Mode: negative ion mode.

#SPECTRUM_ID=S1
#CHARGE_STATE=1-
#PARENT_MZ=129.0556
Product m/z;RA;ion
50.995;73;
63.024;68;C5H3- (CH6O3 lost)
85.029;100;C4H5O2- (C2H4O lost)
91.913;82;
-> Ion formula C6H9O3-; adduct and structure open. Estimated probability 0.92. Elutes at 3.3 min. CE 35.
Chance of each structure for C6H10O3 [M-H]-: 2-Oxohexanoic acid, CCCCC(=O)C(=O)O, p=11% | none of these, p=89%

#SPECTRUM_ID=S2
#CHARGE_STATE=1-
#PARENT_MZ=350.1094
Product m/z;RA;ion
57.920;2;
87.008;100;C3H3O3-
98.061;13;C5H8NO-
126.055;3;
147.915;2;
169.849;2;
170.046;7;C7H8NO4- (C6H12O6 lost)
180.016;2;
227.140;2;
-> Ion C13H20NO10-, likely [M-H]- of C13H21NO10; structure open. Likely class: Organooxygen compounds. Estimated probability 0.95. Elutes at 3.3 min. CE 35.
Chance of each structure for C13H21NO10 [M-H]-: N-Acetyl-9-O-acetylneuraminic acid, CC(=O)NC1C(O)CC(O)(C(=O)O)OC1C(O)C(O)COC(C)=O, p=47% | 7-O-Acetyl-N-acetylneuraminic acid, CC(=O)NC1C(O)CC(O)(C(=O)O)OC1C(OC(C)=O)C(O)CO, p=10% | CC(=O)NC(C(O)CC(=O)C(=O)O)C(O)C(O)C(O)COC(C)=O, p=5% | CC(=O)NC1C(O)CC(O)(C(=O)O)OC1C(O)C(CO)OC(C)=O, p=4% | CC(=O)NC1C(OC(C)=O)CC(O)(C(=O)O)OC1C(O)C(O)CO, p=3% | none of these, p=31%

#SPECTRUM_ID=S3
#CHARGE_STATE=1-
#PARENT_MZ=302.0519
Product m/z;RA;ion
108.941;10;
110.024;100;C5H4NO2- (C6H8O7 lost)
128.035;21;C5H6NO3- (C6H6O6 lost)
129.008;11;
240.052;14;
283.934;10;
-> Ion C11H12NO9-, likely [M-H]- of C11H13NO9; structure open. Estimated probability 0.95. Elutes at 3.3 min. CE 35.
Chance of each structure for C11H13NO9 [M-H]-: O=C(O)CCC(C(=O)O)N1C(=O)CC(O)(CC(=O)O)C1=O, p=12% | O=C(O)C=C(CC(=O)NC(CCC(=O)O)C(=O)O)C(=O)O (in silico), p=11% | none of these, p=77%

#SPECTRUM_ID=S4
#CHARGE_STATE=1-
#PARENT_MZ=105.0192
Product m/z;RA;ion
59.014;28;C2H3O2- (CH2O2 lost)
75.008;59;C2H3O3- (CH2O lost)
105.019;100;precursor
-> Ion formula C3H5O4-; adduct and structure open. Likely class: Organooxygen compounds. Estimated probability 0.99. Elutes at 3.4 min. CE 35.

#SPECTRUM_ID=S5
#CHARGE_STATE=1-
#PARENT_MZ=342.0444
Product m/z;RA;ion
58.965;11;
111.008;17;C5H3O3-
153.969;11;
166.048;100;C6H9NNaO3- (C5H4O7 lost)
168.028;27;C5H7NNaO4- (C6H6O6 lost)
194.043;94;C7H9NNaO4- (C4H4O6 lost)
238.033;57;C8H9NNaO6- (C3H4O4 lost)
342.044;33;precursor
-> Ion C11H13NNaO10-, likely [M+Na-2H]- of C11H15NO10; structure open. Another ion of the same compound would help confirm this. Estimated probability 0.93. Elutes at 3.3 min. CE 35.

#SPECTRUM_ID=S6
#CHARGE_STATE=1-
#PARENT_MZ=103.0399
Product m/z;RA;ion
57.034;100;C3H5O- (CH2O2 lost)
59.014;50;C2H3O2- (C2H4O lost)
65.930;22;
97.132;19;
103.040;85;precursor
-> Ion formula C4H7O3-; adduct and structure open. Estimated probability 0.99. Elutes at 3.3 min. CE 35.

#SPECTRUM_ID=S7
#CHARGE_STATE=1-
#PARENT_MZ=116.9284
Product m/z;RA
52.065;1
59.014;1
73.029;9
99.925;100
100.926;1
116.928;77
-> Not annotated. Elutes at 3.4 min. CE 35.

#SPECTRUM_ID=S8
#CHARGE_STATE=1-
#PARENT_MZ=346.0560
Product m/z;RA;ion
64.009;3;
67.079;3;
68.010;3;
78.959;100;O3P-
83.057;3;
84.886;3;
96.969;11;H2O4P-
132.162;4;
134.047;25;C5H4N5-
208.165;4;
211.001;40;C5H8O7P- (C5H5N5 lost)
218.799;3;
245.202;3;
346.056;8;precursor
-> Ion formula C10H13N5O7P-; adduct and structure open. Estimated probability 1.00. Elutes at 3.4 min. CE 35.

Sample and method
Organism: Homo sapiens
Acquired on: Thermo Fusion Tribrid Orbitrap
Material: colon biopsy
Clinical group: non-IBD control
Treatment: none (non-IBD control)
Sample: chromatography: Reversed phase; ACQUITY UPLC CSH C18 (100 x 1 mm, 1.7 um); sample source: Biopsy; factor: Control
Study: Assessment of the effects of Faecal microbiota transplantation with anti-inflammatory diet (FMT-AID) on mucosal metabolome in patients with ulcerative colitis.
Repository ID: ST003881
